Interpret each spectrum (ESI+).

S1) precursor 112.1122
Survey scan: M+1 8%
(67.0550 57) (C5H7+); (70.0657 8); (93.0703 16); (95.0609 58); (95.0860 632) (C7H11+); (97.0892 6); (112.1124 999) (C7H14N+ precursor)
ID: Composition C7H14N+; not identified further. Confidence 1.00. Observed at 648 s. CE 35.

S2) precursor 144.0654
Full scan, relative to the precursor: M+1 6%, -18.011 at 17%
(72.0452 93) (C3H6NO+); (81.0341 90) (C5H5O+); (84.0451 115) (C4H6NO+); (96.0449 205) (C5H6NO+); (97.0289 999) (C5H5O2+); (98.0605 224) (C5H8NO+); (100.0400 67) (C4H6NO2+); (105.9390 39); (126.0555 114) (C6H8NO2+); (144.0654 351) (C6H10NO3+ precursor)
ID: Composition C6H10NO3+; not identified further. Confidence 0.99. Observed at 605 s. CE 35.

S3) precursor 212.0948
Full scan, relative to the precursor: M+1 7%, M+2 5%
(58.0661 9) (C3H8N+); (59.0500 6) (C3H7O+); (72.0814 40) (C4H10N+); (90.0919 122) (C4H12NO+); (123.0113 80) (C3H7O3S+); (168.0689 48) (C5H14NO3S+); (212.0951 999) (C7H18NO4S+ precursor)
ID: Composition C7H18NO4S+; not identified further. Confidence 1.00. Observed at 590 s. CE 35.

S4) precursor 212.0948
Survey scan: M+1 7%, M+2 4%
(58.0661 9) (C3H8N+); (59.0500 5) (C3H7O+); (72.0814 46) (C4H10N+); (90.0918 122) (C4H12NO+); (123.0112 90) (C3H7O3S+); (168.0689 47) (C5H14NO3S+); (212.0951 999) (C7H18NO4S+ precursor)
ID: Composition C7H18NO4S+; not identified further. Confidence 1.00. Observed at 519 s. CE 35.

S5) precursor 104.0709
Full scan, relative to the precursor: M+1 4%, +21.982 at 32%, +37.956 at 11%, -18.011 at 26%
(57.0345 190) (C3H5O+); (58.0659 979) (C3H8N+); (60.0818 587) (C3H10N+); (62.9300 454); (86.0608 999) (C4H8NO+); (104.0714 735) (C4H10NO2+ precursor)
ID: C4H10NO2+; most likely C4H9NO2 as [M+H]+. No structure assigned. Confidence 0.98. Observed at 522 s. CE 35.
Chance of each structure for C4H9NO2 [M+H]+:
- 3-aminoisobutanoic acid, CC(CN)C(=O)O 23%
- not listed 77%

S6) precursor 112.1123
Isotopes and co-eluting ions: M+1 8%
(67.0549 63) (C5H7+); (93.0704 20); (95.0611 34); (95.0860 630) (C7H11+); (97.0890 8); (112.1124 999) (C7H14N+ precursor)
ID: Composition C7H14N+; not identified further. Confidence 1.00. Observed at 529 s. CE 35.

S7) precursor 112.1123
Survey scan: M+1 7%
(67.0550 70) (C5H7+); (93.0704 17); (95.0609 57); (95.0860 626) (C7H11+); (112.1124 999) (C7H14N+ precursor)
ID: Composition C7H14N+; not identified further. Confidence 1.00. Observed at 625 s. CE 35.

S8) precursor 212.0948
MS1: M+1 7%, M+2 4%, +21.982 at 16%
(58.0661 11) (C3H8N+); (59.0499 6) (C3H7O+); (72.0814 44) (C4H10N+); (88.0763 6) (C4H10NO+); (90.0919 117) (C4H12NO+); (123.0113 85) (C3H7O3S+); (168.0690 37) (C5H14NO3S+); (212.0951 999) (C7H18NO4S+ precursor)
ID: Composition C7H18NO4S+; not identified further. Confidence 1.00. Observed at 542 s. CE 35.

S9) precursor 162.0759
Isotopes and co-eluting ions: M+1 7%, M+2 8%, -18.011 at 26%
(60.0452 139) (C2H6NO+); (69.0342 248) (C4H5O+); (84.0450 208) (C4H6NO+); (85.0290 153) (C4H5O2+); (96.0449 194) (C5H6NO+); (97.0289 999) (C5H5O2+); (115.0393 315) (C5H7O3+); (127.0392 244) (C6H7O3+); (144.0656 586) (C6H10NO3+); (162.0762 524) (C6H12NO4+ precursor)
ID: Composition C6H12NO4+; not identified further. Confidence 1.00. Observed at 580 s. CE 35.

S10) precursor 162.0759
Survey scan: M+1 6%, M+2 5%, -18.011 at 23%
(69.0342 239) (C4H5O+); (72.0450 130) (C3H6NO+); (84.0450 221) (C4H6NO+); (85.0289 197) (C4H5O2+); (96.0449 228) (C5H6NO+); (97.0289 999) (C5H5O2+); (115.0393 377) (C5H7O3+); (127.0391 258) (C6H7O3+); (144.0656 587) (C6H10NO3+); (162.0761 449) (C6H12NO4+ precursor)
ID: Composition C6H12NO4+; not identified further. Confidence 1.00. Observed at 532 s. CE 35.

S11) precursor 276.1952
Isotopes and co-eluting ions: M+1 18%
(57.0707 61) (C4H9+); (161.0969 53) (C11H13O+); (163.1123 27); (177.1274 81) (C12H17O+); (217.1601 30); (220.1332 21); (233.1904 203) (C16H25O+); (234.1650 14); (234.1854 999) (C15H24NO+); (259.1708 22)
ID: Composition C17H26NO2+; not identified further. Confidence 0.99. Observed at 573 s. CE 35.

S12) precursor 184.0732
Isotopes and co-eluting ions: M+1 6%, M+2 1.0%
(60.0815 91) (C3H10N+); (71.0736 16); (86.0969 644) (C5H12N+); (98.9845 25); (104.1071 23); (124.9999 442) (C2H6O4P+); (184.0733 999) (C5H15NO4P+ precursor)
ID: Composition C5H15NO4P+; not identified further. Confidence 1.00. Observed at 539 s. CE 35.

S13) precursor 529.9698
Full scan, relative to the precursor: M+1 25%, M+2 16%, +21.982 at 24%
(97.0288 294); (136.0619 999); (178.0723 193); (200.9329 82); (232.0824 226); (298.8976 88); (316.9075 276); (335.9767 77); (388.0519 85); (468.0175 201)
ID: Unassigned. Observed at 598 s. CE 35.

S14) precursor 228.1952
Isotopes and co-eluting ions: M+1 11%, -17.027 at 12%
(67.0551 270) (C5H7+); (69.0707 136) (C5H9+); (81.0703 395) (C6H9+); (83.0865 216) (C6H11+); (93.0703 122) (C7H9+); (95.0861 999) (C7H11+); (97.1020 203) (C7H13+); (109.1016 597) (C8H13+); (151.1483 111) (C11H19+); (175.1486 272) (C13H19+)
ID: Composition C13H26NO2+; not identified further. Confidence 1.00. Observed at 549 s. CE 35.

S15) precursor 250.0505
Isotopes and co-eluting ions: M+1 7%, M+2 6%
(52.9999 129); (79.0946 135); (154.1674 156); (160.9670 999) (C3H6KO3S+); (250.0529 661) (C7H17KNO4S+ precursor)
ID: Composition C7H17KNO4S+; not identified further. This ion alone may not settle the call. Confidence 0.93. Observed at 536 s. CE 35.

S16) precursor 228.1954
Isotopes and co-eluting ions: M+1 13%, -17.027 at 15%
(67.0552 282) (C5H7+); (69.0707 193) (C5H9+); (81.0706 410) (C6H9+); (83.0861 438) (C6H11+); (95.0861 999) (C7H11+); (97.1019 181) (C7H13+); (107.0859 125) (C8H11+); (109.1014 716) (C8H13+); (147.1174 117) (C11H15+); (175.1490 287) (C13H19+)
ID: Composition C13H26NO2+; not identified further. Confidence 1.00. Observed at 608 s. CE 35.

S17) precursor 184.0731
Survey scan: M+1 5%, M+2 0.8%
(60.0816 105) (C3H10N+); (71.0739 18); (75.9001 8); (82.9223 8); (86.0970 615) (C5H12N+); (98.9846 25) (H4O4P+); (104.1073 23); (125.0001 402) (C2H6O4P+); (142.9484 17); (184.0735 999) (C5H15NO4P+ precursor)
ID: Composition C5H15NO4P+; not identified further. Confidence 1.00. Observed at 563 s. CE 35.

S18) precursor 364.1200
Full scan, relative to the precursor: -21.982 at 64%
(58.0660 189) (C3H8N+); (123.0848 90); (124.0371 174) (C4H7NNaO2+); (143.0314 999) (C4H8NaO4+); (244.0794 386) (C8H15NNaO6+); (341.8083 85); (364.1230 169) (C12H23NNaO10+ precursor)
ID: C12H23NNaO10+; most likely C12H23NO10 as [M+Na]+. No structure assigned. Confidence 0.97. Observed at 550 s. CE 35.

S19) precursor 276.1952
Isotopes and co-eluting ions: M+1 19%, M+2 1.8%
(57.0709 67) (C4H9+); (129.1687 18); (161.0969 45) (C11H13O+); (163.1120 35); (164.0722 18); (177.1275 76) (C12H17O+); (217.1599 32); (233.1902 192) (C16H25O+); (234.1614 39); (234.1854 999) (C15H24NO+)
ID: Composition C17H26NO2+; not identified further. Confidence 0.99. Observed at 629 s. CE 35.

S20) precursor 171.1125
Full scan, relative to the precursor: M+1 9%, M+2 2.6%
(72.0451 72) (C3H6NO+); (83.0861 26); (89.0714 116) (C3H9N2O+); (114.0916 56) (C6H12NO+); (125.1075 660) (C7H13N2+); (126.0913 45) (C7H12NO+); (142.0862 31) (C7H12NO2+); (153.1024 19); (154.0861 38) (C8H12NO2+); (171.1128 999) (C8H15N2O2+ precursor)
ID: Composition C8H15N2O2+; not identified further. Confidence 0.99. Observed at 622 s. CE 35.

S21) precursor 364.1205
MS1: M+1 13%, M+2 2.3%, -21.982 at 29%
(124.0371 113) (C4H7NNaO2+); (143.0316 999) (C4H8NaO4+); (208.0579 17); (244.0793 353) (C8H15NNaO6+); (364.1212 153) (C12H23NNaO10+ precursor)
ID: C12H23NNaO10+; most likely C12H23NO10 as [M+Na]+. No structure assigned. Confidence 0.99. Observed at 519 s. CE 35.

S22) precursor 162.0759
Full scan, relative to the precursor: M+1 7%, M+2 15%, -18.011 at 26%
(69.0341 198) (C4H5O+); (84.0449 244) (C4H6NO+); (85.0289 152) (C4H5O2+); (96.0449 259) (C5H6NO+); (97.0289 999) (C5H5O2+); (115.0393 338) (C5H7O3+); (126.0557 110) (C6H8NO2+); (127.0391 256) (C6H7O3+); (144.0655 558) (C6H10NO3+); (162.0761 455) (C6H12NO4+ precursor)
ID: Composition C6H12NO4+; not identified further. Confidence 1.00. Observed at 604 s. CE 35.

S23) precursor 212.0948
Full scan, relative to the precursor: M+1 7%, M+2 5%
(58.0661 13) (C3H8N+); (72.0814 41) (C4H10N+); (88.0763 6) (C4H10NO+); (90.0919 122) (C4H12NO+); (123.0112 87) (C3H7O3S+); (168.0689 46) (C5H14NO3S+); (212.0951 999) (C7H18NO4S+ precursor)
ID: Composition C7H18NO4S+; not identified further. Confidence 1.00. Observed at 642 s. CE 35.

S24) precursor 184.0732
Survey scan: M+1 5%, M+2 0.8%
(60.0815 91) (C3H10N+); (71.0738 22); (86.0970 634) (C5H12N+); (98.9848 30) (H4O4P+); (104.1074 20); (125.0000 441) (C2H6O4P+); (184.0734 999) (C5H15NO4P+ precursor)
ID: Composition C5H15NO4P+; not identified further. Confidence 1.00. Observed at 587 s. CE 35.

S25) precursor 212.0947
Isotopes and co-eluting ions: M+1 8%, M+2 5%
(58.0661 10) (C3H8N+); (59.0501 5) (C3H7O+); (72.0815 44) (C4H10N+); (88.0764 5) (C4H10NO+); (90.0919 122) (C4H12NO+); (123.0113 94) (C3H7O3S+); (168.0690 41) (C5H14NO3S+); (212.0951 999) (C7H18NO4S+ precursor)
ID: Composition C7H18NO4S+; not identified further. Likely class: Organic sulfonic acids and derivatives. Confidence 1.00. Observed at 618 s. CE 35.

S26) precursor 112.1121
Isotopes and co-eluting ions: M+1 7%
(67.0550 57) (C5H7+); (93.0703 15); (95.0610 30); (95.0860 606) (C7H11+); (97.0890 7); (112.1124 999) (C7H14N+ precursor)
ID: Composition C7H14N+; not identified further. Confidence 1.00. Observed at 553 s. CE 35.

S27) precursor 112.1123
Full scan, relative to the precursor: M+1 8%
(67.0550 59) (C5H7+); (70.0658 6); (93.0703 18); (95.0609 95); (95.0860 592) (C7H11+); (112.1124 999) (C7H14N+ precursor)
ID: Composition C7H14N+; not identified further. Confidence 1.00. Observed at 601 s. CE 35.

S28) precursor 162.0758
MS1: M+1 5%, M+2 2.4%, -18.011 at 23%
(69.0342 211) (C4H5O+); (84.0450 232) (C4H6NO+); (85.0290 154) (C4H5O2+); (96.0449 196) (C5H6NO+); (97.0289 999) (C5H5O2+); (98.0605 124) (C5H8NO+); (115.0393 305) (C5H7O3+); (127.0391 231) (C6H7O3+); (144.0656 588) (C6H10NO3+); (162.0760 371) (C6H12NO4+ precursor)
ID: Composition C6H12NO4+; not identified further. Confidence 1.00. Observed at 556 s. CE 35.

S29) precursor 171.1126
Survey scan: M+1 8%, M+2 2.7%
(72.0450 58) (C3H6NO+); (83.0860 20); (89.0715 94) (C3H9N2O+); (114.0914 39) (C6H12NO+); (125.1076 613) (C7H13N2+); (126.0914 34) (C7H12NO+); (142.0865 39) (C7H12NO2+); (153.1023 15); (154.0867 46) (C8H12NO2+); (171.1129 999) (C8H15N2O2+ precursor)
ID: Composition C8H15N2O2+; not identified further. Confidence 0.99. Observed at 570 s. CE 35.

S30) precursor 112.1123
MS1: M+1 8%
(67.0550 59) (C5H7+); (93.0703 20); (95.0610 39); (95.0860 605) (C7H11+); (112.1124 999) (C7H14N+ precursor)
ID: Composition C7H14N+; not identified further. Confidence 1.00. Observed at 577 s. CE 35.

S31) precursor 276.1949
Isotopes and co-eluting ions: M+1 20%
(57.0708 66) (C4H9+); (78.0389 17); (161.0965 62) (C11H13O+); (177.1273 107) (C12H17O+); (203.1075 23); (209.9255 18); (217.1606 37); (233.1900 173) (C16H25O+); (234.1610 30); (234.1853 999) (C15H24NO+)
ID: Composition C17H26NO2+; not identified further. Confidence 0.93. Observed at 546 s. CE 35.
Chance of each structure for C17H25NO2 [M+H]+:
- CC(C)(C)c1cc(C2CC(=O)N2)cc(C(C)(C)C)c1O (in silico) 10%
- 3-(3,5-ditert-butyl-2-hydroxyphenyl)prop-2-enamide, CC(C)(C)c1cc(C=CC(N)=O)c(O)c(C(C)(C)C)c1 3%
- not listed 87%

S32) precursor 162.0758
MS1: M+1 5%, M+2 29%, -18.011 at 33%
(69.0344 214) (C4H5O+); (72.0453 187) (C3H6NO+); (84.0448 320) (C4H6NO+); (85.0292 197) (C4H5O2+); (96.0451 197) (C5H6NO+); (97.0290 999) (C5H5O2+); (115.0389 349) (C5H7O3+); (127.0397 247) (C6H7O3+); (144.0655 706) (C6H10NO3+); (162.0766 546) (C6H12NO4+ precursor)
ID: Composition C6H12NO4+; not identified further. Confidence 1.00. Observed at 628 s. CE 35.

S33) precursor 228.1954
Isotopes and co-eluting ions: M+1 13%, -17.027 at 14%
(67.0551 144) (C5H7+); (69.0708 152) (C5H9+); (81.0705 388) (C6H9+); (83.0863 208) (C6H11+); (95.0860 999) (C7H11+); (97.1021 175) (C7H13+); (109.1017 587) (C8H13+); (133.1014 104) (C10H13+); (175.1490 197) (C13H19+); (193.1583 85) (C13H21O+)
ID: Composition C13H26NO2+; not identified further. Confidence 1.00. Observed at 574 s. CE 35.

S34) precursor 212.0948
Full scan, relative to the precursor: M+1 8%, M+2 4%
(58.0661 12) (C3H8N+); (72.0815 48) (C4H10N+); (88.0763 6) (C4H10NO+); (90.0919 126) (C4H12NO+); (123.0113 86) (C3H7O3S+); (168.0689 48) (C5H14NO3S+); (212.0951 999) (C7H18NO4S+ precursor)
ID: Composition C7H18NO4S+; not identified further. Confidence 1.00. Observed at 567 s. CE 35.

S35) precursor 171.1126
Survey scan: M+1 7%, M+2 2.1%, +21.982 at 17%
(72.0450 59) (C3H6NO+); (83.0861 32) (C6H11+); (89.0714 117) (C3H9N2O+); (114.0917 43) (C6H12NO+); (125.1075 627) (C7H13N2+); (126.0915 37) (C7H12NO+); (142.0863 26) (C7H12NO2+); (153.1023 12); (154.0862 33) (C8H12NO2+); (171.1128 999) (C8H15N2O2+ precursor)
ID: Composition C8H15N2O2+; not identified further. Confidence 0.99. Observed at 543 s. CE 35.

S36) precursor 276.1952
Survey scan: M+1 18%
(57.0707 87) (C4H9+); (68.9348 15); (161.0964 45) (C11H13O+); (177.1280 69) (C12H17O+); (217.1588 34); (233.1900 152) (C16H25O+); (234.1610 36); (234.1854 999) (C15H24NO+); (234.2097 18); (253.0767 24)
ID: Composition C17H26NO2+; not identified further. Confidence 0.99. Observed at 601 s. CE 35.

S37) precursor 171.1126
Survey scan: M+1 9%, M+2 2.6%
(72.0451 75) (C3H6NO+); (83.0863 32) (C6H11+); (89.0715 98) (C3H9N2O+); (108.0811 18); (114.0917 34) (C6H12NO+); (125.1075 609) (C7H13N2+); (126.0915 43) (C7H12NO+); (142.0863 35) (C7H12NO2+); (154.0866 47) (C8H12NO2+); (171.1129 999) (C8H15N2O2+ precursor)
ID: Composition C8H15N2O2+; not identified further. Confidence 0.99. Observed at 597 s. CE 35.

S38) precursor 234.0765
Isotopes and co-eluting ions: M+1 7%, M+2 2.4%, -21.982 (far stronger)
(54.0791 50); (55.9807 51); (71.9024 55); (76.0844 63); (112.0743 199) (C4H11NNaO+); (144.9930 999) (C3H6NaO3S+); (234.0764 335) (C7H17NNaO4S+ precursor)
ID: Composition C7H17NNaO4S+; not identified further. This ion alone may not settle the call. Confidence 0.98. Observed at 632 s. CE 35.

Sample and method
Organism or sample type: Homo sapiens
Acquired on: Thermo Q Exactive Orbitrap
Sample metadata: time: day 3; material: primary NK cells from blood; treatment: IL-2 and IL-15 stimulation
Project: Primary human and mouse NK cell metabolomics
